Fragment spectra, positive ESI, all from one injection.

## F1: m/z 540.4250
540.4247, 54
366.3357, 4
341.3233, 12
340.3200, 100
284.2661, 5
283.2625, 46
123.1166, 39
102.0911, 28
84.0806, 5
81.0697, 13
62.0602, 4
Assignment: Ion C31H58NO6+, likely [M+H]+ of C31H57NO6; structure open. Likely class: Fatty Acyls. (p = 0.96). RT = 448 s.
Structure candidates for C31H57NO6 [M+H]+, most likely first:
- 23% CCCCCCCCCCCCCCCC(=O)OCCN1C(C)(C)CC(OC(=O)CCC(=O)O)CC1(C)C (in silico)
- 77% not listed
Fragment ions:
- 62.0602 C2H8NO+
- 81.0697 C6H9+
- 84.0806 C5H10N+
- 102.0911 C5H12NO+
- 123.1166 C9H15+
- 283.2625 C18H35O2+
- 340.3200 C21H42NO2+
- 366.3357 C23H44NO2+
- 540.4247 precursor

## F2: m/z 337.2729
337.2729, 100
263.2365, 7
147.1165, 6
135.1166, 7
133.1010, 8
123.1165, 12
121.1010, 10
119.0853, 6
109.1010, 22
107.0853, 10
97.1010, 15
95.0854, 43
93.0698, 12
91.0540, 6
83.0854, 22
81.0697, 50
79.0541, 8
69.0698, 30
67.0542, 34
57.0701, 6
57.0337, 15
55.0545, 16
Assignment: Ion formula C21H37O3+; adduct and structure open. (p = 1.00). RT = 451 s.
Fragment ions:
- 55.0545 C4H7+
- 57.0337 C3H5O+
- 57.0701 C4H9+
- 67.0542 C5H7+
- 69.0698 C5H9+
- 79.0541 C6H7+
- 81.0697 C6H9+
- 83.0854 C6H11+
- 91.0540 C7H7+
- 93.0698 C7H9+
- 95.0854 C7H11+
- 97.1010 C7H13+
- 107.0853 C8H11+
- 109.1010 C8H13+
- 119.0853 C9H11+
- 121.1010 C9H13+
- 123.1165 C9H15+
- 133.1010 C10H13+
- 135.1166 C10H15+
- 147.1165 C11H15+
- 263.2365 C18H31O+ loss of C3H6O2
- 337.2729 precursor

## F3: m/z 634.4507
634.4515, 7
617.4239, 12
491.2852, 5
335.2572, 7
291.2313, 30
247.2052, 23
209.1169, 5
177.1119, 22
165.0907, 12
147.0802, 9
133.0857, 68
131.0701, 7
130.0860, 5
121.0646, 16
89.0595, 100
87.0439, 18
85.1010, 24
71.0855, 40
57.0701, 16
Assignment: Ion formula C33H64NO10+; adduct and structure open. (p = 1.00). RT = 423 s.
Fragment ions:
- 57.0701 C4H9+
- 71.0855 C5H11+
- 85.1010 C6H13+
- 87.0439 C4H7O2+
- 89.0595 C4H9O2+
- 121.0646 C8H9O+
- 131.0701 C6H11O3+
- 133.0857 C6H13O3+
- 147.0802 C10H11O+
- 165.0907 C10H13O2+
- 177.1119 C8H17O4+
- 209.1169 C12H17O3+
- 247.2052 C17H27O+
- 291.2313 C19H31O2+
- 335.2572 C21H35O3+
- 491.2852 C24H43O10+
- 617.4239 C33H61O10+ loss of NH3
- 634.4515 precursor

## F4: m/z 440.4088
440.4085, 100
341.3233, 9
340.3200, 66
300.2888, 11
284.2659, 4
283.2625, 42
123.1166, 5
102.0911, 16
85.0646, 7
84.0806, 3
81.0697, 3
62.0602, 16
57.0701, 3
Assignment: Ion C27H54NO3+, likely [M+H]+ of C27H53NO3; structure open. Likely class: Fatty Acyls. (p = 0.98). RT = 439 s.
Structure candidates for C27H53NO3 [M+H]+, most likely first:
- 20% CCCCCCCCCCCCCCCC(=O)OCCN1C(C)(C)CC(O)CC1(C)C (in silico)
- 80% not listed
Fragment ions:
- 57.0701 C4H9+
- 62.0602 C2H8NO+
- 81.0697 C6H9+
- 84.0806 C5H10N+
- 85.0646 C5H9O+
- 102.0911 C5H12NO+
- 123.1166 C9H15+
- 283.2625 C18H35O2+
- 300.2888 C18H38NO2+
- 340.3200 C21H42NO2+
- 440.4085 precursor

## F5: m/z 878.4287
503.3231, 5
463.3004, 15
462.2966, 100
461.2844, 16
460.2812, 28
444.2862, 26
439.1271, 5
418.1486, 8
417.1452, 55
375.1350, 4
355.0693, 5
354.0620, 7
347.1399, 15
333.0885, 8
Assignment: Unassigned. RT = 462 s

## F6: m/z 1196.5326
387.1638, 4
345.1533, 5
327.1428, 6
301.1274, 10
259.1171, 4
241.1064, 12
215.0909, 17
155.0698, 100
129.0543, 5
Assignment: No confident match or formula. RT = 428 s

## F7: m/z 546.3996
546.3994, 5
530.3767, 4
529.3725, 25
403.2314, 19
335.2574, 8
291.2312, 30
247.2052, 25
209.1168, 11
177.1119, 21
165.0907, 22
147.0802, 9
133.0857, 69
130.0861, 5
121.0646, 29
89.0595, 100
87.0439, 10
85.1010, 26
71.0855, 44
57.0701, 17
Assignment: Ion formula C29H56NO8+; adduct and structure open. Likely class: Benzene and substituted derivatives. (p = 1.00). RT = 425 s.
Fragment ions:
- 57.0701 C4H9+
- 71.0855 C5H11+
- 85.1010 C6H13+
- 87.0439 C4H7O2+
- 121.0646 C8H9O+
- 147.0802 C10H11O+
- 165.0907 C10H13O2+
- 209.1168 C12H17O3+
- 247.2052 C17H27O+
- 291.2312 C19H31O2+
- 403.2314 C20H35O8+
- 529.3725 C29H53O8+ loss of NH3
- 546.3994 precursor

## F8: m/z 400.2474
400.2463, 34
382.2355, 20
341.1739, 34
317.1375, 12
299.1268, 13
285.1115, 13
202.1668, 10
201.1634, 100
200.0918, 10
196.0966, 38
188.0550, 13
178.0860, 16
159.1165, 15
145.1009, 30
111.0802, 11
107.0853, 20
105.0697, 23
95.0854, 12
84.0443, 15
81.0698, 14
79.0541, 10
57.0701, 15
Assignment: Tentative: Altersetin (C24H33NO4, [M+H]+), CC=CC=CC1C=CC2CC(C)CCC2C1(C)C(O)=C1C(=O)C(C(C)O)N=C1O, or a close isomer. The isomer CC=CC=CC1C=CC2CC(C)CCC2C1(C)C(=O)c1c(O)[nH]c(C(C)O)c1O fits about as well. Class: Organoheterocyclic compounds > Pyrrolines. RT = 443 s.
Fragment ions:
- 79.0541 C6H7+
- 81.0698 C6H9+
- 84.0443 C4H6NO+
- 95.0854 C7H11+
- 105.0697 C8H9+
- 107.0853 C8H11+
- 145.1009 C11H13+
- 159.1165 C12H15+
- 178.0860 C10H12NO2+
- 196.0966 C10H14NO3+
- 201.1634 C15H21+
- 382.2355 C24H32NO3+ loss of H2O
- 400.2463 precursor

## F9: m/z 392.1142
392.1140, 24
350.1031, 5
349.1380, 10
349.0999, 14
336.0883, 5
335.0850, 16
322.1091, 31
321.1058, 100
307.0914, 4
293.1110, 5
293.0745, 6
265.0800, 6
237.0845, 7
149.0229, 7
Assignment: No annotation. RT = 464 s

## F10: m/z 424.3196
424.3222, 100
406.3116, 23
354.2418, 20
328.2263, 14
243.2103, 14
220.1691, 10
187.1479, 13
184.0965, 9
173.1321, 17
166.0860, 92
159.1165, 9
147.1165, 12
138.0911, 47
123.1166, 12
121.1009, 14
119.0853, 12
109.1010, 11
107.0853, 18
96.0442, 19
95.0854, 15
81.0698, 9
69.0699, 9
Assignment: Ion formula C28H42NO2+; adduct and structure open. (p = 0.98). RT = 425 s.
Fragment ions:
- 69.0699 C5H9+
- 81.0698 C6H9+
- 95.0854 C7H11+
- 96.0442 C5H6NO+
- 107.0853 C8H11+
- 109.1010 C8H13+
- 119.0853 C9H11+
- 121.1009 C9H13+
- 123.1166 C9H15+
- 138.0911 C8H12NO+
- 147.1165 C11H15+
- 159.1165 C12H15+
- 166.0860 C9H12NO2+
- 173.1321 C13H17+
- 187.1479 C14H19+
- 220.1691 C14H22NO+
- 243.2103 C18H27+
- 328.2263 C21H30NO2+ loss of C7H12
- 354.2418 C23H32NO2+ loss of C5H10
- 406.3116 C28H40NO+ loss of H2O
- 424.3222 precursor

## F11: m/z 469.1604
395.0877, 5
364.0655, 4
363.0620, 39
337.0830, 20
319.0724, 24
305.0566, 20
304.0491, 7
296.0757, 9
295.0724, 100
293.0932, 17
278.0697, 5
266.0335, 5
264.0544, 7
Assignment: Unknown. RT = 449 s

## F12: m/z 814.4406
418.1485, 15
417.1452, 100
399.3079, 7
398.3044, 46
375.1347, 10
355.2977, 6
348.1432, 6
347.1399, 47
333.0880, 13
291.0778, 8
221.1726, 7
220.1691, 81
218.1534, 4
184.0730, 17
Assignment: No annotation. RT = 468 s

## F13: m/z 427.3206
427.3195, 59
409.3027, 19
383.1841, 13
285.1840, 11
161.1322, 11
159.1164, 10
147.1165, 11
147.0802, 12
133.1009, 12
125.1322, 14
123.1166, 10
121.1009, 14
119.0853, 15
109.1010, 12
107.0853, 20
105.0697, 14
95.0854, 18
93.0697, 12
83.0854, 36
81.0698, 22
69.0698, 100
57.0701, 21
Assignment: Ion formula C28H43O3+; adduct and structure open. (p = 1.00). RT = 440 s.
Fragment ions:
- 57.0701 C4H9+
- 69.0698 C5H9+
- 81.0698 C6H9+
- 83.0854 C6H11+
- 93.0697 C7H9+
- 95.0854 C7H11+
- 105.0697 C8H9+
- 107.0853 C8H11+
- 109.1010 C8H13+
- 119.0853 C9H11+
- 121.1009 C9H13+
- 123.1166 C9H15+
- 125.1322 C9H17+
- 133.1009 C10H13+
- 147.0802 C10H11O+
- 147.1165 C11H15+
- 159.1164 C12H15+
- 161.1322 C12H17+
- 285.1840 C19H25O2+
- 427.3195 precursor

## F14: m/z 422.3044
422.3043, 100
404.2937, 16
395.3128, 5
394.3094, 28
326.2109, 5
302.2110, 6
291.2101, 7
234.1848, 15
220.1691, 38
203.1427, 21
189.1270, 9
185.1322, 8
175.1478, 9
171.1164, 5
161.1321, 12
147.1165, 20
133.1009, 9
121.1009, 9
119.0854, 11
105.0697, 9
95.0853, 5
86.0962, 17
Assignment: Ion formula probably C28H40NO2+. (p = 0.81). RT = 453 s.
Fragment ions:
- 86.0962 C5H12N+
- 95.0853 C7H11+
- 105.0697 C8H9+
- 119.0854 C9H11+
- 121.1009 C9H13+
- 133.1009 C10H13+
- 147.1165 C11H15+
- 161.1321 C12H17+
- 171.1164 C13H15+
- 175.1478 C13H19+
- 185.1322 C14H17+
- 189.1270 C13H17O+
- 203.1427 C14H19O+
- 220.1691 C14H22NO+
- 234.1848 C15H24NO+
- 291.2101 C22H27+
- 302.2110 C19H28NO2+
- 326.2109 C21H28NO2+ loss of C7H12
- 394.3094 C27H40NO+ loss of CO
- 404.2937 C28H38NO+ loss of H2O
- 422.3043 precursor

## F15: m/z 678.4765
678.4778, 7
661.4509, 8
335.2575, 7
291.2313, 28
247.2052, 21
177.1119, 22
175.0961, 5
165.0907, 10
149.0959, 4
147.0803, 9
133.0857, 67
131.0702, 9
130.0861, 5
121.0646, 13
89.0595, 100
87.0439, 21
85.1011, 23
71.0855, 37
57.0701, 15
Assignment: Ion formula C35H68NO11+; adduct and structure open. (p = 0.99). RT = 422 s.
Fragment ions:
- 57.0701 C4H9+
- 71.0855 C5H11+
- 85.1011 C6H13+
- 87.0439 C4H7O2+
- 89.0595 C4H9O2+
- 121.0646 C8H9O+
- 131.0702 C6H11O3+
- 133.0857 C6H13O3+
- 147.0803 C10H11O+
- 149.0959 C10H13O+
- 165.0907 C10H13O2+
- 175.0961 C8H15O4+
- 177.1119 C8H17O4+
- 247.2052 C17H27O+
- 291.2313 C19H31O2+
- 335.2575 C21H35O3+
- 661.4509 C35H65O11+ loss of NH3
- 678.4778 precursor

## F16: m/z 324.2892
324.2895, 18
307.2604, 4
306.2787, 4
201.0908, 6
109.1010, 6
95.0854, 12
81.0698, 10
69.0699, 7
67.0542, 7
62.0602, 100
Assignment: Lipid NAE 18:2 (C20H37NO2, [M+H]+); chains and positions are not fixed. (p = 0.97). RT = 439 s.
Fragment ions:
- 62.0602 C2H8NO+
- 67.0542 C5H7+
- 69.0699 C5H9+
- 81.0698 C6H9+
- 95.0854 C7H11+
- 109.1010 C8H13+
- 306.2787 C20H36NO+ loss of H2O
- 324.2895 precursor

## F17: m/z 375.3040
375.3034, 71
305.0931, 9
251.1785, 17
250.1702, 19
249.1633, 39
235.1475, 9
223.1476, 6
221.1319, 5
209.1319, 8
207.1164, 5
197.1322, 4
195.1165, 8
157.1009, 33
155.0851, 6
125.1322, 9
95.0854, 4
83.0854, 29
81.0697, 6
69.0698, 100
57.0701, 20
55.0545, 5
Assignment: Ion formula C28H39+; adduct and structure open. (p = 1.00). RT = 424 s.
Fragment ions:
- 55.0545 C4H7+
- 57.0701 C4H9+
- 69.0698 C5H9+
- 81.0697 C6H9+
- 83.0854 C6H11+
- 95.0854 C7H11+
- 125.1322 C9H17+
- 155.0851 C12H11+
- 157.1009 C12H13+
- 195.1165 C15H15+
- 197.1322 C15H17+
- 207.1164 C16H15+
- 209.1319 C16H17+
- 221.1319 C17H17+
- 223.1476 C17H19+
- 235.1475 C18H19+
- 249.1633 C19H21+
- 250.1702 C19H22+•
- 251.1785 C19H23+
- 375.3034 precursor

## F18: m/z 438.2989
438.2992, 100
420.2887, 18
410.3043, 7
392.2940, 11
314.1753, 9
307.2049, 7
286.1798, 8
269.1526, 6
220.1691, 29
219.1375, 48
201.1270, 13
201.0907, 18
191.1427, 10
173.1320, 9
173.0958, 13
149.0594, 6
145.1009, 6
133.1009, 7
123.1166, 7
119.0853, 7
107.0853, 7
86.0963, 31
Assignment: Ion formula C28H40NO3+; adduct and structure open. (p = 0.99). RT = 449 s.
Fragment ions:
- 86.0963 C5H12N+
- 107.0853 C8H11+
- 119.0853 C9H11+
- 123.1166 C9H15+
- 133.1009 C10H13+
- 145.1009 C11H13+
- 149.0594 C9H9O2+
- 173.0958 C12H13O+
- 173.1320 C13H17+
- 191.1427 C13H19O+
- 201.0907 C13H13O2+
- 201.1270 C14H17O+
- 219.1375 C14H19O2+
- 220.1691 C14H22NO+
- 269.1526 C18H21O2+
- 286.1798 C18H24NO2+
- 307.2049 C22H27O+
- 314.1753 C19H24NO3+
- 392.2940 C27H38NO+ loss of CH2O2
- 410.3043 C27H40NO2+ loss of CO
- 420.2887 C28H38NO2+ loss of H2O
- 438.2992 precursor

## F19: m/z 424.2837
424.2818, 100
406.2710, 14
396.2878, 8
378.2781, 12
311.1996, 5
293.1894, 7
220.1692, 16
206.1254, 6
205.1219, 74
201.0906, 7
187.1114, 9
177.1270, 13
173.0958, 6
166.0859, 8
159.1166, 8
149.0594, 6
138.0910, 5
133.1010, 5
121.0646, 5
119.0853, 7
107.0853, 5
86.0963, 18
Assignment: Ion formula C27H38NO3+; adduct and structure open. (p = 1.00). RT = 428 s.
Fragment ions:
- 86.0963 C5H12N+
- 107.0853 C8H11+
- 119.0853 C9H11+
- 121.0646 C8H9O+
- 133.1010 C10H13+
- 138.0910 C8H12NO+
- 149.0594 C9H9O2+
- 159.1166 C12H15+
- 166.0859 C9H12NO2+
- 173.0958 C12H13O+
- 177.1270 C12H17O+
- 187.1114 C13H15O+
- 201.0906 C13H13O2+
- 205.1219 C13H17O2+
- 220.1692 C14H22NO+
- 293.1894 C21H25O+
- 311.1996 C21H27O2+
- 378.2781 C26H36NO+ loss of CH2O2
- 396.2878 C26H38NO2+ loss of CO
- 424.2818 precursor

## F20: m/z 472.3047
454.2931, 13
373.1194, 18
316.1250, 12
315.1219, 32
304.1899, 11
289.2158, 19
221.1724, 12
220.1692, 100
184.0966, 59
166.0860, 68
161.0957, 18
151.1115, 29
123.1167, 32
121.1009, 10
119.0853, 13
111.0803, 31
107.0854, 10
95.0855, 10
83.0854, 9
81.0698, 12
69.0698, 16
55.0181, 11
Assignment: Ion formula C28H42NO5+; adduct and structure open. (p = 0.99). RT = 442 s.
Fragment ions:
- 55.0181 C3H3O+
- 69.0698 C5H9+
- 81.0698 C6H9+
- 83.0854 C6H11+
- 95.0855 C7H11+
- 107.0854 C8H11+
- 111.0803 C7H11O+
- 119.0853 C9H11+
- 121.1009 C9H13+
- 123.1167 C9H15+
- 151.1115 C10H15O+
- 161.0957 C11H13O+
- 166.0860 C9H12NO2+
- 184.0966 C9H14NO3+
- 220.1692 C14H22NO+
- 289.2158 C19H29O2+
- 304.1899 C18H26NO3+
- 315.1219 C18H19O5+
- 454.2931 C28H40NO4+ loss of H2O

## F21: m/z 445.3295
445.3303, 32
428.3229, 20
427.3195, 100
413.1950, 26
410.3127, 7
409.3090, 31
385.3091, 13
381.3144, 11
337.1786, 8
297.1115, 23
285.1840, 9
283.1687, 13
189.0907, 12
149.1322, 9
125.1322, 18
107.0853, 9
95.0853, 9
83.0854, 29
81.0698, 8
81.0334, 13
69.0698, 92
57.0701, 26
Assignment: Ion formula C28H45O4+; adduct and structure open. (p = 1.00). RT = 465 s.
Fragment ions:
- 57.0701 C4H9+
- 69.0698 C5H9+
- 81.0334 C5H5O+
- 81.0698 C6H9+
- 83.0854 C6H11+
- 95.0853 C7H11+
- 107.0853 C8H11+
- 125.1322 C9H17+
- 149.1322 C11H17+
- 189.0907 C12H13O2+
- 285.1840 C19H25O2+
- 381.3144 C27H41O+ loss of CH2O2 + H2O
- 385.3091 C26H41O2+ loss of C2H4O2
- 409.3090 C28H41O2+ loss of 2 H2O
- 427.3195 C28H43O3+ loss of H2O
- 445.3303 precursor

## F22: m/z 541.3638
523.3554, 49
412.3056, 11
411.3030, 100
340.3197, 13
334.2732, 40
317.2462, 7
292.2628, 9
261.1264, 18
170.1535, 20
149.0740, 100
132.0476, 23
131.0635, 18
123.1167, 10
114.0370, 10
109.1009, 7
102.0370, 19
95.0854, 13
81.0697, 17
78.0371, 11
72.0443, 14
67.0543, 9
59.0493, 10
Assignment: Ion C29H53N2O5S+, likely [M+H]+ of C29H52N2O5S; structure open. (p = 0.93). RT = 466 s.
Structure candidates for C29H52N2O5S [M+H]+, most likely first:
- 21% CCCCCC=CCC=CCCCCCCCC(=O)SCCNC(=O)CCNC(=O)C(O)C(C)(C)CO (in silico)
- 79% not listed
Fragment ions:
- 59.0493 C3H7O+
- 67.0543 C5H7+
- 72.0443 C3H6NO+
- 78.0371 C2H8NS+
- 81.0697 C6H9+
- 95.0854 C7H11+
- 102.0370 C4H8NS+
- 109.1009 C8H13+
- 114.0370 C5H8NS+
- 123.1167 C9H15+
- 131.0635 C5H11N2S+
- 132.0476 C5H10NOS+
- 149.0740 C5H13N2OS+
- 170.1535 C10H20NO+
- 292.2628 C19H34NO+
- 317.2462 C21H33O2+
- 334.2732 C21H36NO2+
- 340.3197 C21H42NO2+
- 411.3030 C23H43N2O2S+
- 523.3554 C29H51N2O4S+ loss of H2O

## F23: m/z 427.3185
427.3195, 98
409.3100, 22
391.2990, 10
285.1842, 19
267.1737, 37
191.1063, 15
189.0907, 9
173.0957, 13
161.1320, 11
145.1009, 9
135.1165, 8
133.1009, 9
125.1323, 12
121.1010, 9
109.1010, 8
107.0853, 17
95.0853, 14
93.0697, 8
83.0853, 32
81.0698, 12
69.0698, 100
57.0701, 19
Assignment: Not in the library, but it fragments like Ergosterol peroxide (CC(C)C(C)C=CC(C)C1CCC2C1(C)CCC1C23C=CC2(CC(O)CCC12C)OO3) offset by -2.0157 = -H2. Formula C28H42O3, [M+H]+. The formula is firmer than the structure. Co-elutes with F21, which gives this ion as a fragment: possibly formed in the source. RT = 463 s.
Fragment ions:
- 57.0701 C4H9+
- 69.0698 C5H9+
- 81.0698 C6H9+
- 83.0853 C6H11+
- 93.0697 C7H9+
- 95.0853 C7H11+
- 107.0853 C8H11+
- 109.1010 C8H13+
- 121.1010 C9H13+
- 133.1009 C10H13+
- 135.1165 C10H15+
- 145.1009 C11H13+
- 161.1320 C12H17+
- 173.0957 C12H13O+
- 189.0907 C12H13O2+
- 191.1063 C12H15O2+
- 267.1737 C19H23O+
- 391.2990 C28H39O+ loss of 2 H2O
- 409.3100 C28H41O2+ loss of H2O
- 427.3195 precursor

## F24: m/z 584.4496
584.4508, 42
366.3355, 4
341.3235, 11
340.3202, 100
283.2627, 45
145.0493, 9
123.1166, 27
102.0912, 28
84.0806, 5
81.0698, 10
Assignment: Ion C33H62NO7+, likely [M+H]+ of C33H61NO7; structure open. (p = 0.93). RT = 449 s.
Structure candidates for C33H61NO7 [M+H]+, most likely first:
- 19% CCCCCCCCCCCCCCCC(=O)OCCN1C(C)(C)CC(OC(=O)CCC(=O)OCCO)CC1(C)C (in silico)
- 81% not listed
Fragment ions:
- 81.0698 C6H9+
- 84.0806 C5H10N+
- 102.0912 C5H12NO+
- 123.1166 C9H15+
- 145.0493 C6H9O4+
- 283.2627 C18H35O2+
- 340.3202 C21H42NO2+
- 366.3355 C23H44NO2+
- 584.4508 precursor

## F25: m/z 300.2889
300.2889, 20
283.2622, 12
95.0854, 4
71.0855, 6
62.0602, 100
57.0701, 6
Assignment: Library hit: Palmitoylethanolamide; C18H37NO2; [M+H]+; CCCCCCCCCCCCCCCC(=O)NCCO. Shorthand NAE 16:0. Chain, branch and double-bond positions are not determined. RT = 446 s.
Fragment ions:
- 57.0701 C4H9+
- 62.0602 C2H8NO+
- 71.0855 C5H11+
- 95.0854 C7H11+
- 283.2622 C18H35O2+ loss of NH3
- 300.2889 precursor

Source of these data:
Organism: Alternaria
MS platform: Q Exactive
Preparation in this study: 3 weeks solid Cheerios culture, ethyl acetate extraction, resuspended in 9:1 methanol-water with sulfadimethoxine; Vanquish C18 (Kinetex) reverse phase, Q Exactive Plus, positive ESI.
Material: fungal culture extract
Extract: ethyl acetate
Time: 3 weeks
Method: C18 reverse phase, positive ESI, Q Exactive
Data set: Chemical and Genetic Fungal Diversity
